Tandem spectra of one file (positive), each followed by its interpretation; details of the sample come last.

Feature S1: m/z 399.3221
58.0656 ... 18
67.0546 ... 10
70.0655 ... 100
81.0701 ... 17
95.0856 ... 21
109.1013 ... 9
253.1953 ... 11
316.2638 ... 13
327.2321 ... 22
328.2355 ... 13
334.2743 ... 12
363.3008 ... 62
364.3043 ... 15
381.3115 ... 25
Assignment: Ion C22H43N2O4+, likely [M+H]+ of C22H42N2O4; structure open. Estimated probability 0.81. tR 225 s.
Assigned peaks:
- 381.3115: C22H41N2O3+ (H2O lost)
- 363.3008: C22H39N2O2+ (2 H2O lost)
- 334.2743: C21H36NO2+ (CH7NO2 lost)
- 316.2638: C21H34NO+ (CH9NO3 lost)
- 253.1953: C19H25+
- 109.1013: C8H13+
- 95.0856: C7H11+
- 81.0701: C6H9+
- 70.0655: C4H8N+
- 67.0546: C5H7+
- 58.0656: C3H8N+

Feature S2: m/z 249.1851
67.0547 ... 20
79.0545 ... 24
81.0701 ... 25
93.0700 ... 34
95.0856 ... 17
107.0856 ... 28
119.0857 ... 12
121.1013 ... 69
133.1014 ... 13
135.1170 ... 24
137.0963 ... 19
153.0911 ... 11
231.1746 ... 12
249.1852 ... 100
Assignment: The ion is C16H25O2+. Estimated probability 1.00. tR 225 s.
Assigned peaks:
- 249.1852: C16H25O2+ (precursor)
- 231.1746: C16H23O+ (H2O lost)
- 153.0911: C9H13O2+ (C7H12 lost)
- 137.0963: C9H13O+
- 135.1170: C10H15+
- 133.1014: C10H13+
- 119.0857: C9H11+
- 107.0856: C8H11+
- 95.0856: C7H11+
- 93.0700: C7H9+
- 81.0701: C6H9+
- 79.0545: C6H7+
- 67.0547: C5H7+

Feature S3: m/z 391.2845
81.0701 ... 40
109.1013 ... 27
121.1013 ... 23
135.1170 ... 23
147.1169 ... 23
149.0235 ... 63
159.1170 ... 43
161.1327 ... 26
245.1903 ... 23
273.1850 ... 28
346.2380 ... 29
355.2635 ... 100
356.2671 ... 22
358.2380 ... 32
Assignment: The ion is C24H39O4+. Class: Steroids and steroid derivatives. Estimated probability 1.00. tR 226 s.
Assigned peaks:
- 355.2635: C24H35O2+ (2 H2O lost)
- 273.1850: C18H25O2+
- 245.1903: C17H25O+
- 161.1327: C12H17+
- 159.1170: C12H15+
- 149.0235: C8H5O3+
- 147.1169: C11H15+
- 135.1170: C10H15+
- 109.1013: C8H13+
- 81.0701: C6H9+

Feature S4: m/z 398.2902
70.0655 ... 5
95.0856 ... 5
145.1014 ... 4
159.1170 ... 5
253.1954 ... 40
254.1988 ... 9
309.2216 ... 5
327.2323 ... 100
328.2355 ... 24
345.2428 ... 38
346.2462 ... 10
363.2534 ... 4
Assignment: Ion C22H40NO5+, likely [M+NH4]+ of C22H36O5; structure open. Estimated probability 0.98. tR 227 s.
Candidates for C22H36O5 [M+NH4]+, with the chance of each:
- Bisnorcholic acid, CC(C(=O)O)C1CCC2C3C(O)CC4CC(O)CCC4(C)C3CC(O)C12C: 0.19
- Dinoravicholic acid, CC(C(=O)O)C1C(O)CC2C3C(O)CC4CC(O)CCC4(C)C3CCC21C: 0.05
- CC12CCC(O)CC1CC(O)C1C3CCC(CCCC(=O)O)C3C(O)CC12: 0.05
- Dinorhyocholic acid, CC(C(=O)O)C1CCC2C3C(O)C(O)C4CC(O)CCC4(C)C3CCC12C: 0.03
- CC(C(=O)O)C1CCC2C3CCC4CC(O)(O)CCC4(C)C3CC(O)C12C: 0.03
- not listed: 0.65
Assigned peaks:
- 363.2534: C22H35O4+ (H2O + NH3 lost)
- 345.2428: C22H33O3+ (2 H2O + NH3 lost)
- 327.2323: C22H31O2+ (H9NO3 lost)
- 309.2216: C22H29O+ (H11NO4 lost)
- 253.1954: C19H25+
- 159.1170: C12H15+
- 145.1014: C11H13+
- 95.0856: C7H11+

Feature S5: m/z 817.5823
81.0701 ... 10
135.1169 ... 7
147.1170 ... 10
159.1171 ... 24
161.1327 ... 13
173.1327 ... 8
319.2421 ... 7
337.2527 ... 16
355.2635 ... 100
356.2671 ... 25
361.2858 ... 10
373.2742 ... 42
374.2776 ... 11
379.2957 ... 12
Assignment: The ion is C48H81O10+. Estimated probability 1.00. tR 227 s.
Candidates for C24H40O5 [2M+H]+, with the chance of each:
- Muricholic acid, CC(CCC(=O)O)C1CCC2C3C(O)C(O)C4CC(O)CCC4(C)C3CCC12C: 0.30
- not listed: 0.70
Assigned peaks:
- 373.2742: C24H37O3+
- 355.2635: C24H35O2+
- 337.2527: C24H33O+
- 319.2421: C24H31+
- 173.1327: C13H17+
- 161.1327: C12H17+
- 159.1171: C12H15+
- 147.1170: C11H15+
- 135.1169: C10H15+
- 81.0701: C6H9+

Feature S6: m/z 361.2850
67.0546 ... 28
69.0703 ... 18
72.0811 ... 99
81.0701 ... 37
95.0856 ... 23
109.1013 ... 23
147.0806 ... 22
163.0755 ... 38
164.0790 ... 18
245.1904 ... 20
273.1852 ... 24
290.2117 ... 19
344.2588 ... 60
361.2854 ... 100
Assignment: The ion is C22H37N2O2+. Estimated probability 0.99. tR 228 s.
Assigned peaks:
- 361.2854: C22H37N2O2+ (precursor)
- 344.2588: C22H34NO2+ (NH3 lost)
- 290.2117: C18H28NO2+ (C4H9N lost)
- 273.1852: C18H25O2+ (C4H12N2 lost)
- 245.1904: C17H25O+
- 163.0755: C10H11O2+
- 147.0806: C10H11O+
- 109.1013: C8H13+
- 95.0856: C7H11+
- 81.0701: C6H9+
- 72.0811: C4H10N+
- 69.0703: C5H9+
- 67.0546: C5H7+

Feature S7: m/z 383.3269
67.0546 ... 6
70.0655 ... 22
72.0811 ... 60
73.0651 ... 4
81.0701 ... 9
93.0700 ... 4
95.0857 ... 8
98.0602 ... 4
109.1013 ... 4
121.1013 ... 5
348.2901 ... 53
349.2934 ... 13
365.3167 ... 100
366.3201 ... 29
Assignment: Ion C22H43N2O3+, likely [M+H]+ of C22H42N2O3; structure open. Estimated probability 0.97. tR 229 s.
Assigned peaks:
- 365.3167: C22H41N2O2+ (H2O lost)
- 348.2901: C22H38NO2+ (H2O + NH3 lost)
- 109.1013: C8H13+
- 98.0602: C5H8NO+
- 95.0857: C7H11+
- 93.0700: C7H9+
- 81.0701: C6H9+
- 73.0651: C4H9O+
- 72.0811: C4H10N+
- 70.0655: C4H8N+
- 67.0546: C5H7+

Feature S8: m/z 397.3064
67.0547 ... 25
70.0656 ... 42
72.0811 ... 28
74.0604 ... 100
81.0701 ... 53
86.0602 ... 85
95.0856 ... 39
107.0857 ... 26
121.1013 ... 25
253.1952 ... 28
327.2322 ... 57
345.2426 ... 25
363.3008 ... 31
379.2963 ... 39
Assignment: Ion C22H41N2O4+, likely [M+H]+ of C22H40N2O4; structure open. Estimated probability 0.73. tR 230 s.
Assigned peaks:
- 379.2963: C22H39N2O3+ (H2O lost)
- 253.1952: C19H25+
- 107.0857: C8H11+
- 95.0856: C7H11+
- 86.0602: C4H8NO+
- 81.0701: C6H9+
- 74.0604: C3H8NO+
- 72.0811: C4H10N+
- 70.0656: C4H8N+
- 67.0547: C5H7+

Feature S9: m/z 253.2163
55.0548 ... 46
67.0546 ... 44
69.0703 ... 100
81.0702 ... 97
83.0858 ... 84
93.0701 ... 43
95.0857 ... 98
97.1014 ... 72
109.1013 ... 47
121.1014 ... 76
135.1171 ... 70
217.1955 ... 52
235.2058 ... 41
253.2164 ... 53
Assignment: The ion is C16H29O2+. Class: Fatty Acyls. Estimated probability 1.00. tR 230 s.
Assigned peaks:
- 253.2164: C16H29O2+ (precursor)
- 235.2058: C16H27O+ (H2O lost)
- 217.1955: C16H25+ (2 H2O lost)
- 135.1171: C10H15+
- 109.1013: C8H13+
- 97.1014: C7H13+
- 95.0857: C7H11+
- 93.0701: C7H9+
- 83.0858: C6H11+
- 81.0702: C6H9+
- 69.0703: C5H9+
- 67.0546: C5H7+
- 55.0548: C4H7+

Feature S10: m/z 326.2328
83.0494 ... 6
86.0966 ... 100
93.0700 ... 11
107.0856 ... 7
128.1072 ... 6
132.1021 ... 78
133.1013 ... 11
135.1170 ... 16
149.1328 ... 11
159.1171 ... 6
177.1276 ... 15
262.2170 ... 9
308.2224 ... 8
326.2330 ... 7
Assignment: Ion C18H32NO4+, likely [M+H]+ of C18H31NO4; structure open. Class: Carboxylic acids and derivatives. Estimated probability 0.70. tR 230 s.
Candidates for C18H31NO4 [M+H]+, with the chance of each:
- N-<9,10-dihydrojasmonoyl>-(S)-isoleucine, CCCCCC1C(=O)CCC1CC(=O)NC(C(=O)O)C(C)CC: 0.21
- not listed: 0.79
Assigned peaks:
- 326.2330: C18H32NO4+ (precursor)
- 308.2224: C18H30NO3+ (H2O lost)
- 262.2170: C17H28NO+ (CH2O2 + H2O lost)
- 177.1276: C12H17O+
- 159.1171: C12H15+
- 149.1328: C11H17+
- 135.1170: C10H15+
- 133.1013: C10H13+
- 132.1021: C6H14NO2+
- 128.1072: C7H14NO+
- 107.0856: C8H11+
- 93.0700: C7H9+
- 86.0966: C5H12N+
- 83.0494: C5H7O+

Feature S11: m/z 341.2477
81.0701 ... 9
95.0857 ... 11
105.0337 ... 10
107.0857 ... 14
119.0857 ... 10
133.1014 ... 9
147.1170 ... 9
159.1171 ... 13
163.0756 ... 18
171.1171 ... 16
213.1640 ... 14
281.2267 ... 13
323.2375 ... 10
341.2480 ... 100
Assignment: The ion is C23H33O2+. Class: Steroids and steroid derivatives. Estimated probability 1.00. tR 230 s.
Assigned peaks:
- 341.2480: C23H33O2+ (precursor)
- 323.2375: C23H31O+ (H2O lost)
- 281.2267: C21H29+ (C2H4O2 lost)
- 213.1640: C16H21+
- 171.1171: C13H15+
- 163.0756: C10H11O2+
- 159.1171: C12H15+
- 147.1170: C11H15+
- 133.1014: C10H13+
- 119.0857: C9H11+
- 107.0857: C8H11+
- 105.0337: C7H5O+
- 95.0857: C7H11+
- 81.0701: C6H9+

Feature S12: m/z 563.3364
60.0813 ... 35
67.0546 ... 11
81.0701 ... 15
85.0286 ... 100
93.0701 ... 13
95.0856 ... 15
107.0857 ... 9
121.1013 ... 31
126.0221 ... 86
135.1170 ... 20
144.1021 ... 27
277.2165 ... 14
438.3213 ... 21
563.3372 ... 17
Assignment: Ion C27H51N2O8S+, likely [M+H]+ of C27H50N2O8S; structure open. Estimated probability 0.95. tR 231 s.
Candidates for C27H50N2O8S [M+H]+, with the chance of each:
- C[N+](C)(C)CC(CC(=O)[O-])OC(=O)CCCCCCCC=CCCCCCCCC(=O)NCCS(=O)(=O)O (in silico): 0.19
- not listed: 0.81
Assigned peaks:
- 563.3372: C27H51N2O8S+ (precursor)
- 438.3213: C25H44NO5+
- 277.2165: C18H29O2+
- 144.1021: C7H14NO2+
- 135.1170: C10H15+
- 126.0221: C2H8NO3S+
- 107.0857: C8H11+
- 95.0856: C7H11+
- 93.0701: C7H9+
- 85.0286: C4H5O2+
- 81.0701: C6H9+
- 67.0546: C5H7+
- 60.0813: C3H10N+

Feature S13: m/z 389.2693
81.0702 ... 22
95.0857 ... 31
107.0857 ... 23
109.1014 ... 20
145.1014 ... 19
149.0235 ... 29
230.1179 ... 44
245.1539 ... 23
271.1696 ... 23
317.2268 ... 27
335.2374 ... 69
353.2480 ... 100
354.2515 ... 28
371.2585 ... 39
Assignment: The ion is C24H37O4+. Class: Steroids and steroid derivatives. Estimated probability 1.00. tR 232 s.
Assigned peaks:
- 371.2585: C24H35O3+ (H2O lost)
- 353.2480: C24H33O2+ (2 H2O lost)
- 335.2374: C24H31O+ (3 H2O lost)
- 317.2268: C24H29+ (H8O4 lost)
- 271.1696: C18H23O2+
- 245.1539: C16H21O2+
- 149.0235: C8H5O3+
- 145.1014: C11H13+
- 109.1014: C8H13+
- 107.0857: C8H11+
- 95.0857: C7H11+
- 81.0702: C6H9+

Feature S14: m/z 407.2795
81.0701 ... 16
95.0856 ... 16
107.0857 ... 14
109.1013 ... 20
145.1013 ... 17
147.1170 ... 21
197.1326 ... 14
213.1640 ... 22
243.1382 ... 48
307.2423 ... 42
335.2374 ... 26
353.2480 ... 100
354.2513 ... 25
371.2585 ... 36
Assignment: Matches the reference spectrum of 3-alpha-7-beta-12-keto. Formula C24H38O5, ion [M+H]+, structure CC(CCC(=O)O)C1CCC2C3C(O)CC4CC(O)CCC4(C)C3CC(=O)C12C. Belongs to Steroids and steroid derivatives. tR 233 s.
Assigned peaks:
- 371.2585: C24H35O3+ (2 H2O lost)
- 353.2480: C24H33O2+ (3 H2O lost)
- 335.2374: C24H31O+ (H8O4 lost)
- 307.2423: C23H31+
- 213.1640: C16H21+
- 197.1326: C15H17+
- 147.1170: C11H15+
- 145.1013: C11H13+
- 109.1013: C8H13+
- 107.0857: C8H11+
- 95.0856: C7H11+
- 81.0701: C6H9+

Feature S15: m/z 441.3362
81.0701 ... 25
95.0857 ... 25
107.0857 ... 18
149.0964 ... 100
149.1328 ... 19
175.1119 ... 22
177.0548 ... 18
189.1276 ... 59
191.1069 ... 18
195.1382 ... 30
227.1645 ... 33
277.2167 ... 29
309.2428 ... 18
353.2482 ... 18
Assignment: The ion is C29H45O3+. Class: Prenol lipids. Estimated probability 0.99. tR 233 s.
Assigned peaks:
- 353.2482: C24H33O2+ (C5H12O lost)
- 309.2428: C19H33O3+
- 277.2167: C18H29O2+
- 227.1645: C13H23O3+
- 195.1382: C12H19O2+
- 191.1069: C12H15O2+
- 189.1276: C13H17O+
- 177.0548: C10H9O3+
- 175.1119: C12H15O+
- 149.1328: C11H17+
- 149.0964: C10H13O+
- 107.0857: C8H11+
- 95.0857: C7H11+
- 81.0701: C6H9+

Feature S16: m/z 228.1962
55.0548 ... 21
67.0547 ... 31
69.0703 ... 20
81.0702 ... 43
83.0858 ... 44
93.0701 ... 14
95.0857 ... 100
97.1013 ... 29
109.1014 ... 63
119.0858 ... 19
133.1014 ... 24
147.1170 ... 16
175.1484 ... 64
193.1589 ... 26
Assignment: The ion is C13H26NO2+. Class: Fatty Acyls. Estimated probability 1.00. tR 238 s.
Assigned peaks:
- 193.1589: C13H21O+ (H2O + NH3 lost)
- 175.1484: C13H19+ (2 H2O + NH3 lost)
- 147.1170: C11H15+ (C2H11NO2 lost)
- 133.1014: C10H13+ (C3H13NO2 lost)
- 119.0858: C9H11+
- 109.1014: C8H13+
- 97.1013: C7H13+
- 95.0857: C7H11+
- 93.0701: C7H9+
- 83.0858: C6H11+
- 81.0702: C6H9+
- 69.0703: C5H9+
- 67.0547: C5H7+
- 55.0548: C4H7+

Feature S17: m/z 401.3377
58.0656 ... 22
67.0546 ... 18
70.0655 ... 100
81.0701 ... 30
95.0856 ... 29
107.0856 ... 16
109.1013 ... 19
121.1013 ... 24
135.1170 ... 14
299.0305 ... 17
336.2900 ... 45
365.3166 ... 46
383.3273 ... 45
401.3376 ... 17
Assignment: Ion C22H45N2O4+, likely [M+H]+ of C22H44N2O4; structure open. Estimated probability 0.94. tR 239 s.
Assigned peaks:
- 401.3376: C22H45N2O4+ (precursor)
- 383.3273: C22H43N2O3+ (H2O lost)
- 365.3166: C22H41N2O2+ (2 H2O lost)
- 336.2900: C21H38NO2+ (CH7NO2 lost)
- 135.1170: C10H15+
- 109.1013: C8H13+
- 107.0856: C8H11+
- 95.0856: C7H11+
- 81.0701: C6H9+
- 70.0655: C4H8N+
- 67.0546: C5H7+
- 58.0656: C3H8N+

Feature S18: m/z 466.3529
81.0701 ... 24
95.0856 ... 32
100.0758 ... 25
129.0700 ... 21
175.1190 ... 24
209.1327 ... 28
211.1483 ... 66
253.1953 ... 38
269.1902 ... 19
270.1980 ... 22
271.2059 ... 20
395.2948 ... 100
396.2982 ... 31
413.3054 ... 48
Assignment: The ion is C27H48NO5+. Estimated probability 1.00. tR 240 s.
Assigned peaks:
- 413.3054: C27H41O3+ (2 H2O + NH3 lost)
- 395.2948: C27H39O2+ (H9NO3 lost)
- 253.1953: C19H25+
- 211.1483: C16H19+
- 209.1327: C16H17+
- 129.0700: C10H9+
- 95.0856: C7H11+
- 81.0701: C6H9+

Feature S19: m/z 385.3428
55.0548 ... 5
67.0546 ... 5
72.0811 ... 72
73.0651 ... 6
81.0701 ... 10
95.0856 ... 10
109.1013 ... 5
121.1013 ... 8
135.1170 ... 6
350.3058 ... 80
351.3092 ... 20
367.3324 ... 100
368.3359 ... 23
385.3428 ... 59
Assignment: Ion C22H45N2O3+, likely [M+H]+ of C22H44N2O3; structure open. Estimated probability 0.98. tR 242 s.
Assigned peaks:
- 385.3428: C22H45N2O3+ (precursor)
- 367.3324: C22H43N2O2+ (H2O lost)
- 350.3058: C22H40NO2+ (H2O + NH3 lost)
- 135.1170: C10H15+
- 109.1013: C8H13+
- 95.0856: C7H11+
- 81.0701: C6H9+
- 73.0651: C4H9O+
- 72.0811: C4H10N+
- 67.0546: C5H7+
- 55.0548: C4H7+

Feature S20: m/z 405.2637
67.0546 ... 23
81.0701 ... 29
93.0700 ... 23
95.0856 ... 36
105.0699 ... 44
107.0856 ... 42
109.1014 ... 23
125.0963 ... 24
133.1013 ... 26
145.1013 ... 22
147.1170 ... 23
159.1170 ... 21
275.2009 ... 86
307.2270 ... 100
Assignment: The ion is C24H37O5+. Estimated probability 0.99. tR 242 s.
Assigned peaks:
- 307.2270: C19H31O3+ (C5H6O2 lost)
- 275.2009: C18H27O2+
- 159.1170: C12H15+
- 147.1170: C11H15+
- 145.1013: C11H13+
- 133.1013: C10H13+
- 125.0963: C8H13O+
- 109.1014: C8H13+
- 107.0856: C8H11+
- 105.0699: C8H9+
- 95.0856: C7H11+
- 93.0700: C7H9+
- 81.0701: C6H9+
- 67.0546: C5H7+

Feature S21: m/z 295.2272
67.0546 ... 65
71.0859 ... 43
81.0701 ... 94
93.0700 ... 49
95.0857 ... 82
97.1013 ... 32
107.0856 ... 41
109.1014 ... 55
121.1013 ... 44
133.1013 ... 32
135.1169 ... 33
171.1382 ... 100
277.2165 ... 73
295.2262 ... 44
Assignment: The ion is C18H31O3+. Estimated probability 1.00. tR 245 s.
Assigned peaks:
- 295.2262: C18H31O3+ (precursor)
- 277.2165: C18H29O2+ (H2O lost)
- 171.1382: C10H19O2+
- 135.1169: C10H15+
- 133.1013: C10H13+
- 109.1014: C8H13+
- 107.0856: C8H11+
- 97.1013: C7H13+
- 95.0857: C7H11+
- 93.0700: C7H9+
- 81.0701: C6H9+
- 71.0859: C5H11+
- 67.0546: C5H7+

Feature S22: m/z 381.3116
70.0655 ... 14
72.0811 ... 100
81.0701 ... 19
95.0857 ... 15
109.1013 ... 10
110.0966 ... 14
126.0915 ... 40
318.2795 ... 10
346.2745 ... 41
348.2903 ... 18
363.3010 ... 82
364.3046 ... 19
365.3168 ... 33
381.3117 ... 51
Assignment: The ion is C22H41N2O3+. Estimated probability 0.99. tR 246 s.
Assigned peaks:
- 381.3117: C22H41N2O3+ (precursor)
- 363.3010: C22H39N2O2+ (H2O lost)
- 346.2745: C22H36NO2+ (H2O + NH3 lost)
- 318.2795: C21H36NO+ (CH5NO2 lost)
- 126.0915: C7H12NO+
- 110.0966: C7H12N+
- 109.1013: C8H13+
- 95.0857: C7H11+
- 81.0701: C6H9+
- 72.0811: C4H10N+
- 70.0655: C4H8N+

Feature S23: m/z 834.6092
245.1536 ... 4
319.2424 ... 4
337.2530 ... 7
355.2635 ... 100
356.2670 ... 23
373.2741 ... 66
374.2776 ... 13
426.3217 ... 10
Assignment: The ion is C48H84NO10+. Estimated probability 0.95. tR 247 s.
Assigned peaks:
- 426.3217: C24H44NO5+
- 373.2741: C24H37O3+
- 355.2635: C24H35O2+
- 337.2530: C24H33O+
- 319.2424: C24H31+
- 245.1536: C16H21O2+

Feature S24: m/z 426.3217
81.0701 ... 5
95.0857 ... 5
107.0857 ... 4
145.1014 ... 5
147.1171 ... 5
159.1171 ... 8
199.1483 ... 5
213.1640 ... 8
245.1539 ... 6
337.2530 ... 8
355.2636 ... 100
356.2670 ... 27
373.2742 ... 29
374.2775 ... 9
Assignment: [M+NH4]+, C24H40O5, CC(CCC(=O)O)C1CCC2C3C(O)CC4CC(O)CCC4(C)C3CC(O)C12C, cholic acid [level 2]. tR 248 s.
Assigned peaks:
- 373.2742: C24H37O3+ (2 H2O + NH3 lost)
- 355.2636: C24H35O2+ (H9NO3 lost)
- 337.2530: C24H33O+ (H11NO4 lost)
- 213.1640: C16H21+
- 199.1483: C15H19+
- 159.1171: C12H15+
- 147.1171: C11H15+
- 145.1014: C11H13+
- 107.0857: C8H11+
- 95.0857: C7H11+
- 81.0701: C6H9+

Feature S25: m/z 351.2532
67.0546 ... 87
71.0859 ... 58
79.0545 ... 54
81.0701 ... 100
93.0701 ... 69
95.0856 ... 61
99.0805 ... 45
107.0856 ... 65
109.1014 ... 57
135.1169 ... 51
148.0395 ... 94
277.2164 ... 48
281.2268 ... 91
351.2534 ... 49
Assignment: The ion is C21H35O4+. Estimated probability 1.00. tR 250 s.
Assigned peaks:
- 351.2534: C21H35O4+ (precursor)
- 277.2164: C18H29O2+ (C3H6O2 lost)
- 135.1169: C10H15+
- 109.1014: C8H13+
- 107.0856: C8H11+
- 99.0805: C6H11O+
- 95.0856: C7H11+
- 93.0701: C7H9+
- 81.0701: C6H9+
- 79.0545: C6H7+
- 71.0859: C5H11+
- 67.0546: C5H7+

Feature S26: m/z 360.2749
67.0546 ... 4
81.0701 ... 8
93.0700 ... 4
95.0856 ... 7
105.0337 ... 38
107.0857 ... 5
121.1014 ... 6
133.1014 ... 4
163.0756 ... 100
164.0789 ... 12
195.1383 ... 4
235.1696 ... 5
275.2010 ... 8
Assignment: Ion C19H38NO5+, likely [M+NH4]+ of C19H34O5; structure open. Estimated probability 0.91. tR 250 s.
Assigned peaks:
- 275.2010: C18H27O2+ (CH11NO3 lost)
- 195.1383: C12H19O2+
- 163.0756: C10H11O2+
- 133.1014: C10H13+
- 107.0857: C8H11+
- 105.0337: C7H5O+
- 95.0856: C7H11+
- 93.0700: C7H9+
- 81.0701: C6H9+
- 67.0546: C5H7+

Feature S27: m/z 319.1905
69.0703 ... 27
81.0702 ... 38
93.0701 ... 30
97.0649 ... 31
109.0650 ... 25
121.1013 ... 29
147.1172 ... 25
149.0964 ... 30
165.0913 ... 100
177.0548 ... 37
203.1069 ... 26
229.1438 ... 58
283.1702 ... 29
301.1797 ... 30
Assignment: The ion is C19H27O4+. Estimated probability 0.99. tR 251 s.
Assigned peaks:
- 301.1797: C19H25O3+ (H2O lost)
- 283.1702: C19H23O2+ (2 H2O lost)
- 229.1438: C12H21O4+ (C7H6 lost)
- 203.1069: C13H15O2+
- 177.0548: C10H9O3+
- 165.0913: C10H13O2+
- 149.0964: C10H13O+
- 147.1172: C11H15+
- 109.0650: C7H9O+
- 97.0649: C6H9O+
- 93.0701: C7H9+
- 81.0702: C6H9+
- 69.0703: C5H9+

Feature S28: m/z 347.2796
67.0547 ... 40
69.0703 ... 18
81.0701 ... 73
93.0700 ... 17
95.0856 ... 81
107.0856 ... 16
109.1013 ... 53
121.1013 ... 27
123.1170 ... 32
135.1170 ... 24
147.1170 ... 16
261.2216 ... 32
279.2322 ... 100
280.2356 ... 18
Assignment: Ion C19H39O5+, likely [M+H]+ of C19H38O5; structure open. Class: Fatty Acyls. Estimated probability 0.99. tR 252 s.
Candidates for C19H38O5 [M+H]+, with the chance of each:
- methyl 9,10,18-trihydroxyoctadecanoate, COC(=O)CCCCCCCC(O)C(O)CCCCCCCCO: 0.04
- 9,18-dihydroxy-10-methoxyoctadecanoic acid, COC(CCCCCCCCO)C(O)CCCCCCCC(=O)O: 0.04
- 10,18-dihydroxy-9-methoxyoctadecanoic acid, COC(CCCCCCCC(=O)O)C(O)CCCCCCCCO: 0.04
- not listed: 0.88
Assigned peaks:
- 279.2322: C18H31O2+ (CH8O3 lost)
- 261.2216: C18H29O+ (CH10O4 lost)
- 147.1170: C11H15+
- 135.1170: C10H15+
- 123.1170: C9H15+
- 109.1013: C8H13+
- 107.0856: C8H11+
- 95.0856: C7H11+
- 93.0700: C7H9+
- 81.0701: C6H9+
- 69.0703: C5H9+
- 67.0547: C5H7+

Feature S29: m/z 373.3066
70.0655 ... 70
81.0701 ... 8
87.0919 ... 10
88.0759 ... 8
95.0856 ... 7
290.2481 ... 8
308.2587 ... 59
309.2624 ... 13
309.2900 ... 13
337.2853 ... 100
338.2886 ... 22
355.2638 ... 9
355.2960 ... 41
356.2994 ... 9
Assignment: Ion C20H41N2O4+, likely [M+H]+ of C20H40N2O4; structure open. Estimated probability 0.97. tR 253 s.
Assigned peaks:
- 355.2960: C20H39N2O3+ (H2O lost)
- 337.2853: C20H37N2O2+ (2 H2O lost)
- 309.2900: C19H37N2O+ (CH2O2 + H2O lost)
- 308.2587: C19H34NO2+ (CH7NO2 lost)
- 290.2481: C19H32NO+ (CH9NO3 lost)
- 95.0856: C7H11+
- 88.0759: C4H10NO+
- 87.0919: C4H11N2+
- 81.0701: C6H9+
- 70.0655: C4H8N+

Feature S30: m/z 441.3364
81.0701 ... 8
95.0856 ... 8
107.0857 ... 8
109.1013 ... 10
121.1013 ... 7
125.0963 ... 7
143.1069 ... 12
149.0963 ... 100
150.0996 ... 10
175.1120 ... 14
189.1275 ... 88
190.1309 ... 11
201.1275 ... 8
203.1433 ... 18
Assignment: The ion is C29H45O3+. Estimated probability 0.93. tR 254 s.
Assigned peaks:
- 203.1433: C14H19O+
- 201.1275: C14H17O+
- 189.1275: C13H17O+
- 175.1120: C12H15O+
- 149.0963: C10H13O+
- 143.1069: C8H15O2+
- 125.0963: C8H13O+
- 109.1013: C8H13+
- 107.0857: C8H11+
- 95.0856: C7H11+
- 81.0701: C6H9+

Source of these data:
Organism: Mus musculus
MS platform: Q Exactive
Method: C18 positive mode DDA Q Exactive
Material: feces
Data set: Maternal Infant Mouse Antibiotics
Accession: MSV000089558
